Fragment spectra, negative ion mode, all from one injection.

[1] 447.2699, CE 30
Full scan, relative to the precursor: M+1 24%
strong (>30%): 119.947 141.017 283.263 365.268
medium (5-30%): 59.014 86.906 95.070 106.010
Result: Unassigned. RT = 1499 s

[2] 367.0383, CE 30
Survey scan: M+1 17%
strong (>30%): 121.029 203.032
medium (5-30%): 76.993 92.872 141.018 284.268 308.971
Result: No confident match or formula. RT = 1517 s

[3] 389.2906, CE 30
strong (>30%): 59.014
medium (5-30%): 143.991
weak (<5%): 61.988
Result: Composition C21H41O6-; not identified further. (p = 0.91). RT = 1521 s.
Assigned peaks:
  59.014: C2H3O2-

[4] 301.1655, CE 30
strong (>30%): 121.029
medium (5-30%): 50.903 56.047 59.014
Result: Composition C15H25O6-; not identified further. (p = 0.98). RT = 1514 s.
Assigned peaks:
  59.014: C2H3O2-
  121.029: C7H5O2-

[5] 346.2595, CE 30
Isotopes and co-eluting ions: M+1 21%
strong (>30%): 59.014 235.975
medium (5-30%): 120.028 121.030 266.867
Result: Composition C18H36NO5-; not identified further. (p = 0.98). RT = 1520 s.
Structure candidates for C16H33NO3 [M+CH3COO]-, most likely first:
  0.28 Lauryl diethanolamide, CCCCCCCCCCCC(=O)N(CCO)CCO
  0.04 N-[2-(2-hydroxyethoxy)ethyl]dodecanamide, CCCCCCCCCCCC(=O)NCCOCCO
  0.68 none of these
Assigned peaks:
  59.014: C2H3O2-
  121.030: C7H5O2-

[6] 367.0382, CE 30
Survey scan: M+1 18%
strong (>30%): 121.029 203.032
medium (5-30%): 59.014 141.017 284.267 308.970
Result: Unassigned. RT = 1501 s

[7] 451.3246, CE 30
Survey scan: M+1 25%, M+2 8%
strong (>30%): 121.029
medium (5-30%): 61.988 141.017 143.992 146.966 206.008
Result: No annotation. RT = 1523 s

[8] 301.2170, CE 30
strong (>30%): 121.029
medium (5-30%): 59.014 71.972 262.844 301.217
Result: Composition C20H29O2-; not identified further. (p = 0.94). RT = 1523 s.
Assigned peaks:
  59.014: C2H3O2-
  121.029: C7H5O2-
  301.217: C20H29O2- (precursor)

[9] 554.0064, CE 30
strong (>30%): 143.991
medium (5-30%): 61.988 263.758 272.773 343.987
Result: No confident match or formula. RT = 1505 s

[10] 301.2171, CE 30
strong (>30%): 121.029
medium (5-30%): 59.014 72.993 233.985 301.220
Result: Likely formula C20H30O2 ([M-H]-, ion C20H29O2-). (p = 0.94). RT = 1510 s.
Assigned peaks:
  59.014: C2H3O2-
  121.029: C7H5O2-
  301.220: C20H29O2- (precursor)

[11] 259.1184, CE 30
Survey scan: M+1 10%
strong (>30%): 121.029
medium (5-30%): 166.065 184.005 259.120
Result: Composition C12H19O6-; not identified further. (p = 0.93). RT = 1522 s.
Assigned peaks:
  121.029: C7H5O2-
  259.120: C12H19O6- (precursor)

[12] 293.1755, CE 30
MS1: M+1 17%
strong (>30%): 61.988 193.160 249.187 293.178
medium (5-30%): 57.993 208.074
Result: Not annotated. RT = 1523 s

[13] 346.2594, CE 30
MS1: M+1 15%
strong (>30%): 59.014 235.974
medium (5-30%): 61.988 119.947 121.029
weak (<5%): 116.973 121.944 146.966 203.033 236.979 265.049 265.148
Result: Composition C18H36NO5-; not identified further. (p = 0.98). RT = 1504 s.
Structure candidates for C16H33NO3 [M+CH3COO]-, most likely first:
  0.28 Lauryl diethanolamide, CCCCCCCCCCCC(=O)N(CCO)CCO
  0.04 N-[2-(2-hydroxyethoxy)ethyl]dodecanamide, CCCCCCCCCCCC(=O)NCCOCCO
  0.68 none of these
Assigned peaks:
  59.014: C2H3O2-
  121.029: C7H5O2-

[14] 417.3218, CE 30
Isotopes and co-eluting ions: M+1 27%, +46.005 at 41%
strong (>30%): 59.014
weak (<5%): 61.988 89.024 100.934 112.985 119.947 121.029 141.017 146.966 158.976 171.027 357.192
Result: Composition C23H45O6-; not identified further. (p = 0.96). RT = 1504 s.
Assigned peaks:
  59.014: C2H3O2-

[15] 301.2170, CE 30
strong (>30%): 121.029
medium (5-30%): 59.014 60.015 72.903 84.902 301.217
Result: Composition C20H29O2-; not identified further. (p = 0.99). RT = 1494 s.
Assigned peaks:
  59.014: C2H3O2-
  121.029: C7H5O2-
  301.217: C20H29O2- (precursor)

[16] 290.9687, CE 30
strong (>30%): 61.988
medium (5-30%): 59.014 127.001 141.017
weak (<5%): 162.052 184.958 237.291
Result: Unassigned. RT = 1509 s

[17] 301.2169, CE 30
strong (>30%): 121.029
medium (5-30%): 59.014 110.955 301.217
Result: Composition C20H29O2-; not identified further. (p = 0.99). RT = 1503 s.
Assigned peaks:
  59.014: C2H3O2-
  121.029: C7H5O2-
  301.217: C20H29O2- (precursor)

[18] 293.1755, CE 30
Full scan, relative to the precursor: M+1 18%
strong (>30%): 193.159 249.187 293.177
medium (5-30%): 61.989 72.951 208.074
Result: Composition C17H25O4-; not identified further. (p = 0.99). RT = 1501 s.
Assigned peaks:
  193.159: C13H21O-
  208.074: C11H12O4-•
  293.177: C17H25O4- (precursor)

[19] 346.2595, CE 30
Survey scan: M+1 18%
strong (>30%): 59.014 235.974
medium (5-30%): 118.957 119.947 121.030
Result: Composition C18H36NO5-; not identified further. (p = 0.98). RT = 1498 s.
Structure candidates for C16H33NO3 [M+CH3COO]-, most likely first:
  0.28 Lauryl diethanolamide, CCCCCCCCCCCC(=O)N(CCO)CCO
  0.04 N-[2-(2-hydroxyethoxy)ethyl]dodecanamide, CCCCCCCCCCCC(=O)NCCOCCO
  0.68 none of these
Assigned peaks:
  59.014: C2H3O2-
  121.030: C7H5O2-

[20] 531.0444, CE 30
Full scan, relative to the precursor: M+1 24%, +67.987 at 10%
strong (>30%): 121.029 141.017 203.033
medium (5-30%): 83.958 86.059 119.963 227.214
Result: Unassigned. RT = 1515 s

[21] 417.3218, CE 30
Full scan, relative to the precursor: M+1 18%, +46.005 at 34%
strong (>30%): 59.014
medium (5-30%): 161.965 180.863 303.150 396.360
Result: Composition C23H45O6-; not identified further. (p = 0.90). RT = 1510 s.
Assigned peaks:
  59.014: C2H3O2-

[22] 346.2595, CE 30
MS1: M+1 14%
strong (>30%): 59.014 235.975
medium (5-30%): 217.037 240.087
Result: Composition C18H36NO5-; not identified further. (p = 0.93). RT = 1526 s.
Assigned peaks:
  59.014: C2H3O2-

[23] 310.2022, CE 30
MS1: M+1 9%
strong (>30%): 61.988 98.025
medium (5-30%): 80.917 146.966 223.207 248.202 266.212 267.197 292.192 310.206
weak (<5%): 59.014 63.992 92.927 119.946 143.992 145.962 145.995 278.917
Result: Ion formula probably C17H28NO4-. (p = 0.86). RT = 1502 s.
Assigned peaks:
  59.014: C2H3O2-
  98.025: C4H4NO2-
  223.207: C15H27O-
  248.202: C16H26NO-
  266.212: C16H28NO2-
  267.197: C16H27O3-
  292.192: C17H26NO3-
  310.206: C17H28NO4- (precursor)

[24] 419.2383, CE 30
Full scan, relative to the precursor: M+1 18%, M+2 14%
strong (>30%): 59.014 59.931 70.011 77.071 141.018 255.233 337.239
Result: Unknown. RT = 1521 s

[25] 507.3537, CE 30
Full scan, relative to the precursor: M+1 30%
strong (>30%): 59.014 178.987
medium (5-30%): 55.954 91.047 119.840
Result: Unassigned. RT = 1521 s

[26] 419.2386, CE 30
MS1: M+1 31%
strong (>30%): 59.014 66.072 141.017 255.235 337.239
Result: No annotation. RT = 1508 s

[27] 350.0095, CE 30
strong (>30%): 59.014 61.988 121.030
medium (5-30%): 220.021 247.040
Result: Formula only (level 4): ion C16H7F3NO3S-; adduct uncertain. RT = 1500 s.
Assigned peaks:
  59.014: C2H3O2-
  121.030: C7H5O2-

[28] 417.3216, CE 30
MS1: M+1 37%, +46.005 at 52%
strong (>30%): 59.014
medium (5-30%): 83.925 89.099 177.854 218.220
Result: Composition C23H45O6-; not identified further. (p = 0.92). RT = 1527 s.
Assigned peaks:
  59.014: C2H3O2-

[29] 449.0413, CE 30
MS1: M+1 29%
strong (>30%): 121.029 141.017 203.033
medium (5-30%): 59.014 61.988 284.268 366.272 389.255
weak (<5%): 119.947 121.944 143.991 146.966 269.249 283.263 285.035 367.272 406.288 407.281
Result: No confident match or formula. RT = 1515 s

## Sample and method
Instrument: Thermo Orbitrap ID-X Tribrid
Study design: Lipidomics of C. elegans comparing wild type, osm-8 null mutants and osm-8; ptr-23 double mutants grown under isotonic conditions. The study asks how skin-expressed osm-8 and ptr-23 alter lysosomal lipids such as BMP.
Run details: method: negative mode lipidomics, C18; run type: pooled QC; material: Worms; chromatography: Reversed phase; Thermo Accucore Vanquish C18+ UHPLC (100 x 2.1mm, 1.5um)
Data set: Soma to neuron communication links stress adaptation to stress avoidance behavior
